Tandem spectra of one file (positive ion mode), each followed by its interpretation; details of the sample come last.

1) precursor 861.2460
"105.034","100"[C7H5O+]  "251.091","13"[C13H15O5+]  "303.050","66"[C15H11O7+]  "449.109","14"[C21H21O11+]
-> Composition C40H45O21+; not identified further. Likely class: Flavonoids. Confidence 0.99. Observed at 275 s.

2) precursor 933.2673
"145.029","4"[C9H5O2+]  "177.055","100"[C10H9O3+]  "287.056","5"[C15H11O6+]  "303.050","26"[C15H11O7+]  "305.101","4"  "323.113","14"[C16H19O7+]  "449.108","4"[C21H21O11+]
-> Composition C43H49O23+; not identified further. Likely class: Flavonoids. Confidence 1.00. Observed at 276 s.

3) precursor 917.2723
"82.906","3"  "82.911","3"  "85.029","14"[C4H5O2+]  "127.039","4"  "129.055","9"[C6H9O3+]  "145.028","4"  "145.049","3"  "147.065","3"  "177.055","100"[C10H9O3+]  "269.191","13"[C19H25O+]  "287.055","43"[C15H11O6+]  "287.201","11"[C19H27O2+]  "323.112","6"[C16H19O7+]  "333.792","5"  "333.825","6"  "433.112","8"[C21H21O10+]  "737.410","3"  "746.185","5"
-> Composition C43H49O22+; not identified further. Likely class: Flavonoids. Confidence 1.00. Observed at 277 s.

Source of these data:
Source: Melilotus officinalis
Acquired on: Orbitrap Fusion
Study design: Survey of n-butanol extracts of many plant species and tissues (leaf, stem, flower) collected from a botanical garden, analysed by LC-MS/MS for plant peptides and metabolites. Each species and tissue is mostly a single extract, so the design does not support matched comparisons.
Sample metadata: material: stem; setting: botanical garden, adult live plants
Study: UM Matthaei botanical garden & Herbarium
